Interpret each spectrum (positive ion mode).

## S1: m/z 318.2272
84.0808 (6) = C5H10N+; 86.0780 (5); 100.0756 (12) = C5H10NO+; 101.0595 (15) = C5H9O2+; 110.0904 (5); 144.1015 (6) = C7H14NO2+; 182.1537 (5) = C11H20NO+; 264.1960 (9) = C16H26NO2+ loss of 3 H2O; 300.2161 (33) = C16H30NO4+ loss of H2O; 301.2232 (6); 318.2274 (100) = precursor
Annotation: Ion C16H32NO5+, likely [M+H]+ of C16H31NO5; structure open. Estimated probability 0.94. Elutes at 2.9 min.

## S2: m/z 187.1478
57.0704 (5) = C4H9+; 66.9894 (4); 81.0699 (9) = C6H9+; 91.0540 (11) = C7H7+ loss of C7H12; 93.0698 (10) = C7H9+ loss of C7H10; 95.0853 (5) = C7H11+ loss of C7H8; 105.0695 (11) = C8H9+ loss of C6H10; 107.0853 (6) = C8H11+ loss of C6H8; 116.9895 (5); 117.0701 (6) = C9H9+ loss of C5H10; 119.0849 (8) = C9H11+ loss of C5H8; 123.0116 (8); 131.0855 (29) = C10H11+ loss of C4H8; 133.1008 (5) = C10H13+ loss of C4H6; 144.9628 (4); 145.1010 (56) = C11H13+ loss of C3H6; 158.8478 (4); 159.1167 (23) = C12H15+ loss of C2H4; 163.9396 (4); 187.1480 (100) = precursor
Annotation: Composition C14H19+; not identified further. Estimated probability 1.00. Elutes at 2.9 min.

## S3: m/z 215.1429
56.9652 (8); 73.9347 (5); 78.9130 (5); 81.0700 (9) = C6H9+; 84.9598 (7); 95.0855 (9) = C7H11+; 98.9753 (9); 105.0694 (8) = C8H9+; 116.9858 (7); 119.0855 (11) = C9H11+ loss of C6H8O; 121.0648 (8) = C8H9O+ loss of C7H10; 131.0855 (23) = C10H11+ loss of C5H8O; 143.0855 (8) = C11H11+ loss of C4H8O; 145.1012 (36) = C11H13+ loss of C4H6O; 146.0485 (6); 157.0260 (38); 158.9275 (9); 159.0802 (13) = C11H11O+ loss of C4H8; 159.1166 (22) = C12H15+ loss of C3H4O; 167.1323 (5); 173.0959 (28) = C12H13O+ loss of C3H6; 176.9386 (7); 187.1481 (43) = C14H19+ loss of CO; 197.1322 (15) = C15H17+ loss of H2O; 215.1429 (100) = precursor
Annotation: Composition C15H19O+; not identified further. Estimated probability 1.00. Elutes at 2.9 min.
Structure candidates for C15H20O2 [M+H-H2O]+, most likely first: 30% Helenine, C=C1C(=O)OC2CC3(C)CCCC(C)C3=CC12; 15% C=C1C(=O)OC2CC3(C)CCCC(=C)C3CC12; 55% none of these

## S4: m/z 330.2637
65.9777 (6); 95.0856 (10) = C7H11+; 130.1230 (8) = C7H16NO+; 144.0503 (6); 294.2417 (20) = C18H32NO2+ loss of 2 H2O; 296.0547 (8); 312.2522 (36) = C18H34NO3+ loss of H2O; 330.2648 (100) = precursor
Annotation: Composition C18H36NO4+; not identified further. Estimated probability 0.99. Elutes at 3.0 min.

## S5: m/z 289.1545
81.0703 (3); 90.9766 (7); 136.0758 (30) = C8H10NO+; 138.0910 (33) = C8H12NO+; 145.1008 (3); 152.0701 (7) = C8H10NO2+; 164.0705 (100) = C9H10NO2+; 165.0741 (6); 218.1802 (3); 242.2126 (4)
Annotation: Composition C16H21N2O3+; not identified further. Estimated probability 1.00. Elutes at 3.1 min.

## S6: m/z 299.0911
67.0547 (2); 107.0492 (1) = C7H7O+; 121.0288 (1); 123.0430 (1); 131.0493 (3); 146.0579 (1); 159.0448 (1); 165.0692 (1) = C13H9+; 179.0857 (1) = C14H11+; 183.0806 (2) = C13H11O+; 197.0961 (3) = C14H13O+; 207.0808 (5) = C15H11O+ loss of C2H4O4; 210.0677 (2); 211.0753 (10) = C14H11O2+ loss of C3H4O3; 212.0791 (1); 225.0910 (35) = C15H13O2+ loss of C2H2O3; 226.0935 (2); 227.0699 (1) = C14H11O3+ loss of C3H4O2; 235.0751 (3) = C16H11O2+ loss of CH2O2 + H2O; 253.0859 (100) = C16H13O3+ loss of CH2O2; 254.0895 (9); 257.0807 (42) = C15H13O4+ loss of C2H2O; 258.0844 (4); 271.0961 (12); 281.0810 (10); 282.0829 (1); 299.0912 (82) = precursor
Annotation: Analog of Isoxepac (O=C(O)Cc1ccc2c(c1)C(=O)c1ccccc1CO2); mass difference +30.0106, +CH2O. That gives C17H14O5 ([M+H]+). Treat the relationship as a lead only. Elutes at 3.2 min.

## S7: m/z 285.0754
86.0994 (3); 107.0490 (16) = C7H7O+; 121.0645 (4) = C8H9O+; 123.0431 (7) = C7H7O2+; 145.0645 (9) = C10H9O+; 147.0439 (6) = C9H7O2+; 153.0700 (6) = C12H9+; 165.0696 (18) = C13H9+; 169.0645 (8) = C12H9O+; 178.0261 (7); 183.0807 (20) = C13H11O+; 193.0647 (18) = C14H9O+ loss of C2H4O4; 211.0754 (27) = C14H11O2+ loss of C2H2O3; 221.0605 (3); 225.0910 (9); 239.0701 (13) = C15H11O3+ loss of CH2O2; 239.1066 (10); 245.0687 (4); 249.0911 (9); 261.0418 (11); 262.0434 (4); 267.0652 (78) = C16H11O4+ loss of H2O; 267.1007 (17); 285.0760 (100) = precursor
Annotation: Composition C16H13O5+; not identified further. Estimated probability 1.00. Elutes at 3.2 min.
Structure candidates for C16H12O5 [M+H]+, most likely first: 15% brazilein, O=C1C=C2CC3(O)COc4cc(O)ccc4C3=C2C=C1O; 85% none of these

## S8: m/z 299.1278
54.9662 (5); 67.0545 (7) = C5H7+; 107.0492 (19) = C7H7O+; 119.9881 (6); 121.0650 (8) = C8H9O+; 133.0646 (9) = C9H9O+; 135.0800 (7) = C9H11O+; 214.1627 (7); 225.0908 (49) = C15H13O2+ loss of C3H6O2; 245.0701 (12); 253.0859 (100) = C16H13O3+ loss of C2H6O; 257.0815 (45) = C15H13O4+ loss of C3H6; 263.1067 (13) = C18H15O2+ loss of 2 H2O; 271.0961 (42) = C16H15O4+ loss of C2H4; 272.1003 (9); 281.1181 (17) = C18H17O3+ loss of H2O
Annotation: Ion C18H19O4+, likely [M+H]+ of C18H18O4; structure open. Estimated probability 0.74. Elutes at 3.3 min.

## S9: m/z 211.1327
67.0546 (22) = C5H7+; 69.0702 (14) = C5H9+; 79.0543 (15) = C6H7+; 81.0336 (19) = C5H5O+; 81.0701 (53) = C6H9+; 83.0492 (30) = C5H7O+; 83.0857 (13) = C6H11+; 91.0543 (30) = C7H7+; 93.0700 (16) = C7H9+; 95.0490 (12) = C6H7O+; 97.0648 (24) = C6H9O+; 105.0699 (36) = C8H9+; 107.0852 (15) = C8H11+; 109.0650 (40) = C7H9O+; 119.0856 (40) = C9H11+ loss of C3H8O3; 121.1012 (27) = C9H13+ loss of C3H6O3; 123.1163 (27) = C9H15+ loss of C3H4O3; 127.0753 (16) = C7H11O2+ loss of C5H8O; 133.1010 (24) = C10H13+ loss of C2H6O3; 147.1167 (100) = C11H15+ loss of CH2O2 + H2O; 155.0857 (14); 157.1010 (27) = C12H13+ loss of 3 H2O; 165.1271 (28) = C11H17O+ loss of CH2O2; 175.1115 (26) = C12H15O+ loss of 2 H2O; 183.0804 (26); 193.1223 (26) = C12H17O2+ loss of H2O; 194.1168 (17); 211.1326 (19) = precursor
Annotation: Composition C12H19O3+; not identified further. Estimated probability 1.00. Elutes at 3.3 min.

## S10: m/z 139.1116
55.0547 (38) = C4H7+ loss of C5H8O; 56.9653 (51); 57.0339 (4); 57.0703 (2); 59.0496 (3); 67.0546 (5) = C5H7+ loss of C4H8O; 69.0338 (14) = C4H5O+ loss of C5H10; 69.0702 (100) = C5H9+ loss of C4H6O; 70.0735 (3); 72.9374 (2); 74.0967 (92); 79.0544 (7) = C6H7+ loss of C3H8O; 81.0700 (31) = C6H9+ loss of C3H6O; 83.0492 (11) = C5H7O+ loss of C4H8; 93.0699 (22) = C7H9+ loss of C2H6O; 95.0855 (36) = C7H11+ loss of C2H4O; 96.0887 (2); 97.0648 (16) = C6H9O+ loss of C3H6; 97.1012 (45) = C7H13+ loss of C2H2O; 98.1045 (2); 98.9841 (5); 111.1169 (9) = C8H15+ loss of CO; 113.9638 (3); 114.0890 (9); 116.9658 (3); 116.9731 (5); 121.1012 (25) = C9H13+ loss of H2O; 139.1117 (72) = precursor
Annotation: Composition C9H15O+; not identified further. Estimated probability 1.00. Elutes at 3.6 min.
Structure candidates, most likely first: 10% Trans,cis-2,6-Nonadienal, CCC=CCCC=CC=O as [M+H]+; 5% 4-Hydroxynonenal, CCCCCC(O)C=CC=O as [M+H-H2O]+; 3% 2-prop-2-enylcyclohexan-1-one, C=CCC1CCCCC1=O as [M+H]+; 82% none of these

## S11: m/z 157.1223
54.0677 (5); 55.0547 (34) = C4H7+; 56.9653 (57); 57.0703 (7) = C4H9+; 58.0653 (5); 59.0495 (7) = C3H7O+ loss of C6H10O; 60.9581 (7); 69.0338 (8) = C4H5O+ loss of C5H12O; 69.0702 (82) = C5H9+ loss of C4H8O2; 74.9378 (9); 81.0701 (11) = C6H9+ loss of C3H8O2; 83.0492 (9) = C5H7O+ loss of C4H10O; 85.9920 (6); 93.0699 (16) = C7H9+ loss of C2H8O2; 95.0855 (11) = C7H11+ loss of C2H6O2; 97.0077 (7); 97.0649 (16) = C6H9O+ loss of C3H8O; 97.1012 (100) = C7H13+ loss of C2H4O2; 98.0436 (5); 106.9920 (8); 111.1170 (24) = C8H15+ loss of CH2O2; 115.1124 (6) = C7H15O+ loss of C2H2O; 115.9645 (26); 121.1013 (18) = C9H13+ loss of 2 H2O; 125.0026 (16); 129.0698 (8); 139.1117 (31) = C9H15O+ loss of H2O; 142.0777 (17)
Annotation: Ion C9H17O2+, likely [M+H]+ of C9H16O2; structure open. Estimated probability 0.95. Elutes at 3.6 min.

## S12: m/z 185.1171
55.0547 (36) = C4H7+; 57.0342 (5) = C3H5O+; 57.0703 (5) = C4H9+; 67.0546 (26) = C5H7+; 69.0702 (100) = C5H9+; 71.0489 (6) = C4H7O+; 79.0545 (26) = C6H7+; 81.0700 (52) = C6H9+; 83.0492 (24) = C5H7O+; 84.9598 (22); 93.0698 (61) = C7H9+ loss of C3H8O3; 95.0854 (30) = C7H11+ loss of C3H6O3; 97.0649 (38) = C6H9O+ loss of C4H8O2; 97.1012 (55) = C7H13+ loss of C3H4O3; 102.9703 (7); 107.0856 (12) = C8H11+ loss of C2H6O3; 111.1165 (15) = C8H15+ loss of C2H2O3; 121.1012 (68) = C9H13+ loss of CH2O2 + H2O; 129.0290 (6); 129.0696 (11); 131.0860 (8) = C10H11+ loss of 3 H2O; 139.0751 (7) = C8H11O2+ loss of C2H6O; 139.1119 (30) = C9H15O+ loss of CH2O2; 143.0855 (9); 157.1009 (14)
Annotation: Composition C10H17O3+; not identified further. Estimated probability 1.00. Elutes at 3.7 min.

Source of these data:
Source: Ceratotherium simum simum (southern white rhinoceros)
Acquired on: Q Exactive
Preparation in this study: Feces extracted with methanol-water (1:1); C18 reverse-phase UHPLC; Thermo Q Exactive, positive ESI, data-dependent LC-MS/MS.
This injection: latitude and longitude as deposited: 32.88 N, 117.23 W; material: feces; health: healthy; extract: methanol-water (1:1); method: C18 reverse phase, positive ESI, Q Exactive; sex: female; setting: zoo
Title: SD Zoo - Rhino fecal samples 2019
Keywords: Rhino, fecal
